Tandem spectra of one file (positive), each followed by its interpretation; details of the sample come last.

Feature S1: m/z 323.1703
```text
* {70.0655, 10}
* {87.0442, 34} (C4H7O2+)
* {89.0598, 36} (C4H9O2+)
* {103.0390, 100} (C4H7O3+)
* {131.0702, 7} (C6H11O3+ (C8H16O5 lost))
* {133.0859, 14}
* {147.0652, 9} (C6H11O4+ (C8H16O4 lost))
* {277.0954, 7}
* {299.0909, 8}
* {323.1661, 8} (C14H27O8+ precursor)
```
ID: Composition C14H27O8+; not identified further. Confidence 1.00. Eluted at 1.9 min.
Candidates for C14H26O8 [M+H]+, with the chance of each: 1,4,7,10,13,16,19-heptaoxacyclohenicosan-2-one, O=C1COCCOCCOCCOCCOCCOCCO1 43%; not listed 57%

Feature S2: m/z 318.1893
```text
* {60.0812, 25} (C3H10N+)
* {83.0857, 22} (C6H11+)
* {85.0285, 80} (C4H5O2+)
* {111.0805, 21} (C7H11O+)
* {157.0860, 42} (C8H13O3+ (C7H15NO3 lost))
* {159.1129, 50}
* {173.1285, 18}
* {175.0965, 75} (C8H15O4+ (C7H13NO2 lost))
* {259.1174, 25} (C12H19O6+ (C3H9N lost))
* {318.1907, 100} (C15H28NO6+ precursor)
```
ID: [M+H]+ of CAR 8:1;O2, C15H27NO6 (rule-based lipid annotation). Eluted at 2.2 min.

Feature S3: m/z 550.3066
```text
* {87.0441, 4} (C4H7O2+)
* {89.0597, 100} (C4H9O2+)
* {133.0859, 64}
* {177.1121, 18} (C8H17O4+)
* {283.1747, 3}
* {371.2277, 32} (C16H35O9+ (C6H13NO5 lost))
```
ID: Likely formula C22H44O14 ([M+NH4]+, ion C22H48NO14+). Class: Organooxygen compounds. Confidence 0.99. Eluted at 2.2 min.
Candidates for C22H44O14 [M+NH4]+, with the chance of each: OCCOCCOCCOCCOCCOCCOCCOCCOC1OC(CO)C(O)C(O)C1O (in silico) 20%; not listed 80%

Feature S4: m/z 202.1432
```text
* {70.0654, 25} (C4H8N+ (C6H12O3 lost))
* {84.0445, 71} (C4H6NO+ (C6H14O2 lost))
* {84.0809, 28} (C5H10N+ (C5H10O3 lost))
* {84.9598, 40}
* {86.0965, 89} (C5H12N+ (C5H8O3 lost))
* {102.0915, 28} (C5H12NO+ (C5H8O2 lost))
* {156.1385, 27} (C9H18NO+ (CH2O2 lost))
* {184.1333, 100} (C10H18NO2+ (H2O lost))
* {190.0386, 25}
* {202.1438, 49} (C10H20NO3+ precursor)
```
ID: Likely formula C10H19NO3 ([M+H]+, ion C10H20NO3+). Class: Carboxylic acids and derivatives. Confidence 0.89. Eluted at 1.9 min.

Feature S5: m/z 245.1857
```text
* {69.0701, 6} (C5H9+ (C7H16N2O3 lost))
* {70.0654, 6} (C4H8N+ (C8H17NO3 lost))
* {84.0808, 5} (C5H10N+ (C7H15NO3 lost))
* {85.0284, 8} (C4H5O2+ (C8H20N2O lost))
* {86.0965, 100} (C5H12N+ (C7H13NO3 lost))
* {120.0806, 4} (C8H10N+ (C4H15NO3 lost))
* {177.0495, 8}
* {189.0434, 11}
* {198.0485, 10}
* {207.0539, 11}
```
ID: Likely formula C12H24N2O3 ([M+H]+, ion C12H25N2O3+). Class: Carboxylic acids and derivatives. Confidence 0.86. Eluted at 1.6 min.

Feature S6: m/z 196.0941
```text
* {89.0597, 100} (C4H9O2+ (C4H6NNaO lost))
* {126.0438, 14}
* {133.0860, 20}
* {136.0758, 15} (C8H10NO+ (H5NaO2 lost))
* {139.0516, 35}
* {146.0411, 19}
* {150.0914, 18}
* {168.1020, 14}
* {175.0440, 20}
* {196.0947, 50} (C8H15NNaO3+ precursor)
```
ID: Likely formula C8H15NO3 ([M+Na]+, ion C8H15NNaO3+). Class: Carboxylic acids and derivatives. Another ion of the same compound would help confirm this. Confidence 0.91. Eluted at 2.1 min.

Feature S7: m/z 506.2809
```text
* {89.0597, 100} (C4H9O2+)
* {133.0858, 69}
* {177.1120, 16} (C8H17O4+)
* {327.2009, 54} (C14H31O8+ (C6H13NO5 lost))
* {328.2029, 4}
```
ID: Likely formula C20H40O13 ([M+NH4]+, ion C20H44NO13+). Class: Organooxygen compounds. Confidence 0.96. Eluted at 1.5 min.
Candidates for C20H40O13 [M+NH4]+, with the chance of each: OCCOCCOCCOCCOCCOCCOCCOC1OC(CO)C(O)C(O)C1O (in silico) 20%; not listed 80%

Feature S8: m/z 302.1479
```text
* {70.0654, 28} (C4H8N+)
* {86.0965, 20} (C5H12N+)
* {114.0550, 25} (C5H8NO2+ (C11H12N2O lost))
* {116.0706, 26} (C5H10NO2+ (C11H10N2O lost))
* {132.0808, 22} (C9H10N+ (C7H10N2O3 lost))
* {143.1180, 28} (C7H15N2O+ (C9H5NO2 lost))
* {144.0808, 15} (C10H10N+ (C6H10N2O3 lost))
* {159.0918, 100} (C10H11N2+ (C6H9NO3 lost))
* {170.0601, 28} (C11H8NO+ (C5H12N2O2 lost))
* {285.1229, 47} (C16H17N2O3+ (NH3 lost))
```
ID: trp-pro, NC(Cc1c[nH]c2ccccc12)C(=O)N1CCCC1C(=O)O or a close isomer (C16H19N3O3, [M+H]+). Class: Carboxylic acids and derivatives. Confidence 0.92. Eluted at 2.6 min.
Candidates for C16H19N3O3 [M+H]+, with the chance of each: trp-pro, NC(Cc1c[nH]c2ccccc12)C(=O)N1CCCC1C(=O)O 92%; not listed 8%

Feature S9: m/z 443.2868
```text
* {70.0654, 71} (C4H8N+)
* {86.0965, 30} (C5H12N+)
* {116.0707, 3}
* {126.0549, 3}
* {138.0549, 4} (C7H8NO2+)
* {199.1078, 4}
* {199.1805, 11} (C11H23N2O+)
* {217.1185, 100} (C9H17N2O4+)
* {218.1220, 4}
* {227.1755, 3}
```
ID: Likely formula C21H38N4O6 ([M+H]+, ion C21H39N4O6+). Class: Polypeptides. Confidence 0.99. Eluted at 2.2 min.
Candidates for C21H38N4O6 [M+H]+, with the chance of each: CCC(C)C(N)C(=O)NC(C(=O)N1CCCC1C(=O)NC(C(=O)O)C(C)O)C(C)CC (in silico) 5%; CCC(C)C(NC(=O)C(N)CC(C)C)C(=O)N1CCCC1C(=O)NC(C(=O)O)C(C)O (in silico) 4%; CCC(C)C(N)C(=O)NC(CC(C)C)C(=O)N1CCCC1C(=O)NC(C(=O)O)C(C)O (in silico) 3%; not listed 88%

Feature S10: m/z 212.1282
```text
* {70.0654, 3}
* {87.0441, 4}
* {124.0757, 100} (C7H10NO+ (C4H8O2 lost))
* {125.0790, 4}
* {126.0913, 6} (C7H12NO+ (C4H6O2 lost))
* {138.0913, 13} (C8H12NO+ (C3H6O2 lost))
* {166.1227, 5} (C10H16NO+ (CH2O2 lost))
* {176.1069, 4}
* {194.1173, 6} (C11H16NO2+ (H2O lost))
* {212.1281, 14} (C11H18NO3+ precursor)
```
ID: Composition C11H18NO3+; not identified further. Confidence 1.00. Eluted at 2.5 min.

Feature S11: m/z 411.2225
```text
* {59.0496, 8} (C3H7O+)
* {87.0441, 47} (C4H7O2+)
* {89.0597, 83} (C4H9O2+)
* {103.0390, 100} (C4H7O3+)
* {103.0753, 6} (C5H11O2+)
* {131.0703, 12} (C6H11O3+)
* {133.0859, 32}
* {147.0652, 11} (C6H11O4+)
* {175.0965, 4} (C8H15O4+)
* {227.1041, 10}
```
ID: Likely formula C18H34O10 ([M+H]+, ion C18H35O10+). Confidence 0.91. Eluted at 2.5 min.
Candidates for C18H34O10 [M+H]+, with the chance of each: O=C1COCCOCCOCCOCCOCCOCCOCCOCCO1 (in silico) 15%; not listed 85%

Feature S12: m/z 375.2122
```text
* {86.0964, 12} (C5H12N+)
* {116.0706, 23} (C5H10NO2+)
* {170.0812, 11} (C8H12NO3+)
* {178.1226, 40} (C11H16NO+ (C6H15NO6 lost))
* {196.1329, 11} (C11H18NO2+ (C6H13NO5 lost))
* {214.1437, 61} (C11H20NO3+ (C6H11NO4 lost))
* {321.1805, 100} (C17H25N2O4+ (3 H2O lost))
* {330.1543, 14} (C15H24NO7+ (C2H7N lost))
* {339.1916, 43} (C17H27N2O5+ (2 H2O lost))
* {357.2020, 15} (C17H29N2O6+ (H2O lost))
```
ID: Likely formula C17H30N2O7 ([M+H]+, ion C17H31N2O7+). Class: Carboxylic acids and derivatives. Confidence 0.96. Eluted at 1.7 min.

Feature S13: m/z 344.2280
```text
* {70.0654, 26}
* {86.0965, 22}
* {87.0441, 58} (C4H7O2+)
* {89.0597, 100} (C4H9O2+)
* {103.0388, 19} (C4H7O3+)
* {116.0705, 42}
* {133.0859, 77}
* {161.0486, 23}
* {189.0434, 22}
* {207.0540, 17}
```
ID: Composition C14H34NO8+; not identified further. Confidence 0.94. Eluted at 1.6 min.

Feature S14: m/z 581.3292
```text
* {70.0654, 55} (C4H8N+)
* {116.0706, 14} (C5H10NO2+)
* {169.1335, 19} (C9H17N2O+)
* {197.1283, 7} (C10H17N2O2+)
* {213.1234, 100} (C10H17N2O3+)
* {214.1268, 5}
* {252.1340, 6} (C12H18N3O3+)
* {301.0721, 21} (C17H9N4O2+)
* {302.0750, 12}
* {303.0687, 15} (C8H11N6O7+)
```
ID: Likely formula C27H44N6O8 ([M+H]+, ion C27H45N6O8+). Class: Polypeptides. Confidence 0.95. Eluted at 2.2 min.

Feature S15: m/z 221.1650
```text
* {84.9599, 13}
* {86.0966, 100} (C5H12N+ (C8H9NO lost))
* {90.9767, 44}
* {91.0542, 20} (C7H7+ (C6H14N2O lost))
* {120.0809, 15} (C8H10N+ (C5H11NO lost))
* {130.0653, 12}
* {131.0016, 12}
* {176.0706, 17}
* {204.1385, 43} (C13H18NO+ (NH3 lost))
* {221.1651, 72} (C13H21N2O+ precursor)
```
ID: Likely formula C13H20N2O ([M+H]+, ion C13H21N2O+). Class: Benzene and substituted derivatives. Confidence 0.96. Eluted at 1.8 min.
Candidates for C13H20N2O [M+H]+, with the chance of each: N-(5-aminopentyl)-2-phenylacetamide, NCCCCCNC(=O)Cc1ccccc1 (in silico) 22%; not listed 78%

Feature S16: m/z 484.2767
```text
* {70.0654, 49} (C4H8N+)
* {72.0811, 6} (C4H10N+)
* {116.0707, 17} (C5H10NO2+)
* {143.1179, 10} (C7H15N2O+)
* {169.1339, 4}
* {171.1128, 15} (C8H15N2O2+)
* {199.1077, 8} (C9H15N2O3+)
* {213.1235, 100} (C10H17N2O3+)
* {214.1264, 5}
* {314.1706, 8} (C14H24N3O5+ (C8H14N2O2 lost))
```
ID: Likely formula C22H37N5O7 ([M+H]+, ion C22H38N5O7+). Confidence 1.00. Eluted at 1.8 min.
Candidates for C22H37N5O7 [M+H]+, with the chance of each: CC(N)C(=O)NC(C(=O)NC(C(=O)N1CCCC1C(=O)N1CCCC1C(=O)O)C(C)O)C(C)C (in silico) 16%; not listed 84%

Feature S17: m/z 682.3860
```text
* {87.0441, 9} (C4H7O2+)
* {89.0597, 100} (C4H9O2+)
* {131.0703, 3}
* {133.0859, 62}
* {177.1122, 15} (C8H17O4+)
* {503.3061, 6} (C22H47O12+ (C6H13NO5 lost))
```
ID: Likely formula C28H56O17 ([M+NH4]+, ion C28H60NO17+). Class: Organooxygen compounds. Confidence 0.94. Eluted at 2.6 min.
Candidates for C28H56O17 [M+NH4]+, with the chance of each: OCCOCCOCCOCCOCCOCCOCCOCCOCCOCCOCCOC1OC(CO)C(O)C(O)C1O (in silico) 16%; not listed 84%

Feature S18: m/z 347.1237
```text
* {138.0549, 16} (C7H8NO2+)
* {166.0499, 16} (C8H8NO3+ (C9H11NO3 lost))
* {182.0811, 15} (C9H12NO3+ (C8H7NO3 lost))
* {226.0865, 20} (C14H12NO2+ (C3H7NO4 lost))
* {241.0970, 25} (C14H13N2O2+ (C3H6O4 lost))
* {268.0964, 16} (C16H14NO3+ (CH5NO3 lost))
* {284.0907, 21} (C16H14NO4+ (CH5NO2 lost))
* {287.1022, 28} (C15H15N2O4+ (C2H4O2 lost))
* {301.1176, 25} (C16H17N2O4+ (CH2O2 lost))
* {347.1238, 100} (C17H19N2O6+ precursor)
```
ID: Likely formula C17H18N2O6 ([M+H]+, ion C17H19N2O6+). Confidence 0.79. Eluted at 2.4 min.

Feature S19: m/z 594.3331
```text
* {87.0442, 5} (C4H7O2+)
* {89.0597, 100} (C4H9O2+)
* {133.0860, 64}
* {177.1122, 15} (C8H17O4+)
* {415.2540, 18} (C18H39O10+ (C6H13NO5 lost))
```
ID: Likely formula C24H48O15 ([M+NH4]+, ion C24H52NO15+). Class: Organooxygen compounds. Confidence 0.99. Eluted at 2.4 min.
Candidates for C24H48O15 [M+NH4]+, with the chance of each: OCCOCCOCCOCCOCCOCCOCCOCCOCCOC1OC(CO)C(O)C(O)C1O (in silico) 21%; not listed 79%

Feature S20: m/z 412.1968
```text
* {72.0810, 19} (C4H10N+)
* {121.0648, 100} (C8H9O+)
* {158.0813, 55} (C7H12NO3+)
* {238.1069, 18} (C12H16NO4+ (C8H14O4 lost))
* {248.1281, 25} (C14H18NO3+ (C6H12O5 lost))
* {265.1308, 19} (C14H19NO4+•)
* {266.1382, 18} (C14H20NO4+ (C6H10O4 lost))
* {370.8824, 19}
* {376.1750, 22} (C20H26NO6+ (2 H2O lost))
* {394.1861, 91} (C20H28NO7+ (H2O lost))
```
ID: Likely formula C20H29NO8 ([M+H]+, ion C20H30NO8+). Confidence 0.92. Eluted at 1.8 min.

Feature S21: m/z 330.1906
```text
* {72.0810, 27} (C4H10N+)
* {85.0285, 44} (C4H5O2+)
* {86.0965, 59} (C5H12N+)
* {123.0804, 42} (C8H11O+)
* {136.0757, 19} (C8H10NO+ (C8H18O5 lost))
* {151.0754, 69} (C9H11O2+ (C7H17NO4 lost))
* {185.1648, 38}
* {227.1040, 22}
* {249.1169, 100}
* {330.1893, 69} (C16H28NO6+ precursor)
```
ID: Level 3: CAR 9:2;O2 | C16H27NO6 | [M+H]+. Eluted at 2.5 min.

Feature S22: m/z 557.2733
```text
* {70.0654, 79} (C4H8N+)
* {116.0706, 24} (C5H10NO2+)
* {127.0865, 73} (C6H11N2O+)
* {130.0651, 12} (C9H8N+)
* {155.0815, 76} (C7H11N2O2+)
* {159.0917, 50} (C10H11N2+)
* {170.0599, 4} (C11H8NO+)
* {213.1234, 100} (C10H17N2O3+)
* {214.1267, 4}
* {270.1447, 41} (C12H20N3O4+)
```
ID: Likely formula C27H36N6O7 ([M+H]+, ion C27H37N6O7+). Confidence 0.99. Eluted at 2.6 min.
Candidates for C27H36N6O7 [M+H]+, with the chance of each: CC(O)C(NC(=O)C(N)Cc1c[nH]c2ccccc12)C(=O)NCC(=O)N1CCCC1C(=O)N1CCCC1C(=O)O (in silico) 22%; not listed 78%

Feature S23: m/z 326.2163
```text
* {87.0441, 15} (C4H7O2+)
* {89.0597, 100} (C4H9O2+)
* {115.0753, 11} (C6H11O2+)
* {133.0859, 61}
* {177.1121, 9} (C8H17O4+ (C6H15NO3 lost))
* {273.1594, 9}
* {326.2169, 26} (C14H32NO7+ precursor)
```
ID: Likely formula C14H28O7 ([M+NH4]+, ion C14H32NO7+). Confidence 0.93. Eluted at 2.5 min.
Candidates, with the chance of each: 21-Crown-7, C1COCCOCCOCCOCCOCCOCCO1 as [M+NH4]+ 45%; C=COCCOCCOCCOCCOCCOCCO as [M+NH4]+ 12%; 2-methyl-1,3,6,9,12,15,18-heptaoxacycloicosane, CC1OCCOCCOCCOCCOCCOCCO1 as [M+NH4]+ 7%; NCCOCCOCCOCCOCCOCCOCCO as [M+H]+ 3%; not listed 33%

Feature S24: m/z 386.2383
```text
* {70.0654, 30}
* {87.0441, 28} (C4H7O2+)
* {89.0597, 64} (C4H9O2+)
* {103.0389, 100} (C4H7O3+)
* {131.0703, 12} (C6H11O3+)
* {133.0859, 60}
* {147.0651, 17} (C6H11O4+)
* {173.0920, 61}
* {177.1122, 14} (C8H17O4+)
* {341.1808, 42} (C14H29O9+ (C2H7N lost))
```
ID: Composition C16H36NO9+; not identified further. Confidence 0.98. Eluted at 1.6 min.

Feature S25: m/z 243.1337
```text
* {70.0654, 8} (C4H8N+ (C7H11NO4 lost))
* {84.0445, 59} (C4H6NO+ (C7H13NO3 lost))
* {86.0965, 100} (C5H12N+ (C6H7NO4 lost))
* {129.0657, 8} (C5H9N2O2+ (C6H10O2 lost))
* {132.1019, 59} (C6H14NO2+ (C5H5NO2 lost))
* {141.0658, 6}
* {152.0706, 6}
* {187.1439, 6}
* {197.1284, 42} (C10H17N2O2+ (CH2O2 lost))
* {243.1355, 7} (C11H19N2O4+ precursor)
```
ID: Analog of Pyroglutamylvaline (CC(C)C(NC(=O)C1CCC(=O)N1)C(=O)O); mass difference +14.0157, +CH2. Ion C11H19N2O4+, neutral C11H18N2O4. Suggests one more CH2 (methylated form or homolog). Treat the relationship as a lead only. Eluted at 2.1 min.

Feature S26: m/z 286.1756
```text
* {69.0701, 8} (C5H9+)
* {70.0654, 34} (C4H8N+)
* {72.0811, 9} (C4H10N+)
* {86.0965, 28} (C5H12N+)
* {89.0597, 12} (C4H9O2+ (C9H15N3O2 lost))
* {112.0868, 8} (C5H10N3+ (C8H14O4 lost))
* {116.0706, 100} (C5H10NO2+ (C8H14N2O2 lost))
* {121.0650, 10} (C8H9O+ (C5H15N3O3 lost))
* {143.1179, 38} (C7H15N2O+ (C6H9NO3 lost))
* {223.1553, 7}
```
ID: Likely formula C13H23N3O4 ([M+H]+, ion C13H24N3O4+). Confidence 0.95. Eluted at 1.7 min.
Candidates for C13H23N3O4 [M+H]+, with the chance of each: Gly-Ile-Pro, CCC(C)C(NC(=O)CN)C(=O)N1CCCC1C(=O)O 42%; not listed 58%

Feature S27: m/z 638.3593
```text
* {87.0441, 7} (C4H7O2+)
* {89.0597, 100} (C4H9O2+)
* {133.0859, 61}
* {177.1121, 17} (C8H17O4+)
* {459.2800, 12} (C20H43O11+ (C6H13NO5 lost))
```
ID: Likely formula C26H52O16 ([M+NH4]+, ion C26H56NO16+). Class: Organooxygen compounds. Confidence 0.97. Eluted at 2.5 min.
Candidates for C26H52O16 [M+NH4]+, with the chance of each: OCCOCCOCCOCCOCCOCCOCCOCCOCCOCCOC1OC(CO)C(O)C(O)C1O (in silico) 18%; OCCOCCOCCOCCOCCOCCOCCOCCOCCOCCOCC1OC(O)C(O)C(O)C1O 4%; not listed 78%

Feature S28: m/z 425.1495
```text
* {70.0654, 19} (C4H8N+)
* {75.0443, 43} (C3H7O2+)
* {94.0651, 21} (C6H8N+)
* {108.0443, 39} (C6H6NO+)
* {124.0869, 36} (C6H10N3+)
* {156.0113, 27} (C6H6NO2S+)
* {204.0438, 70}
* {213.1239, 20} (C10H17N2O3+)
* {302.0686, 16} (C12H16NO6S+ (C6H9N3 lost))
* {425.1488, 100} (C18H25N4O6S+ precursor)
```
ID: Likely formula C18H24N4O6S ([M+H]+, ion C18H25N4O6S+). Confidence 0.90. Eluted at 2.0 min.
Candidates for C18H24N4O6S [M+H]+, with the chance of each: Cc1cc(C)nc(NS(=O)(=O)c2ccc(NC3OC(C)C(O)C(O)C3O)cc2)n1 (in silico) 21%; not listed 79%

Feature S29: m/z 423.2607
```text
* {70.0654, 100} (C4H8N+)
* {72.0811, 6} (C4H10N+)
* {86.0965, 27} (C5H12N+)
* {98.0602, 12} (C5H8NO+)
* {116.0708, 13} (C5H10NO2+)
* {126.0550, 13} (C6H8NO2+)
* {183.1493, 39} (C10H19N2O+)
* {211.1445, 28} (C11H19N2O2+)
* {213.1235, 63} (C10H17N2O3+)
* {310.1761, 29} (C15H24N3O4+ (C6H11NO lost))
```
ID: Likely formula C21H34N4O5 ([M+H]+, ion C21H35N4O5+). Class: Polypeptides. Confidence 0.99. Eluted at 1.8 min.
Candidates for C21H34N4O5 [M+H]+, with the chance of each: CC(C)CC(N)C(=O)N1CCCC1C(=O)N1CCCC1C(=O)N1CCCC1C(=O)O (in silico) 12%; CCC(C)C(N)C(=O)N1CCCC1C(=O)N1CCCC1C(=O)N1CCCC1C(=O)O (in silico) 9%; not listed 79%

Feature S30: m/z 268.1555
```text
* {70.0654, 5} (C4H8N+ (C10H14O4 lost))
* {105.0699, 38} (C8H9+ (C6H13NO4 lost))
* {113.9636, 8}
* {120.0807, 14} (C8H10N+ (C6H12O4 lost))
* {134.0964, 15} (C9H12N+ (C5H10O4 lost))
* {183.1126, 5}
* {232.1331, 5} (C14H18NO2+ (2 H2O lost))
* {250.1435, 100} (C14H20NO3+ (H2O lost))
* {251.1475, 7}
* {268.1540, 5} (C14H22NO4+ precursor)
```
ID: Likely formula C14H21NO4 ([M+H]+, ion C14H22NO4+). Confidence 0.93. Eluted at 1.6 min.
Candidates for C14H21NO4 [M+H]+, with the chance of each: CC1OC(O)C(NCCc2ccccc2)C(O)C1O (in silico) 11%; 2-methyl-6-(2-phenylethylamino)oxane-3,4,5-triol, CC1OC(NCCc2ccccc2)C(O)C(O)C1O 5%; not listed 84%

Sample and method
Sample origin: Homo sapiens
Instrument: Q Exactive
Study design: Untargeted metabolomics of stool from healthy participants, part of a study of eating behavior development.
Sample: method: C18 RP-UHPLC, Q Exactive, positive mode; material: stool; extract: ethanol-water (9:1); clinical group: healthy
Data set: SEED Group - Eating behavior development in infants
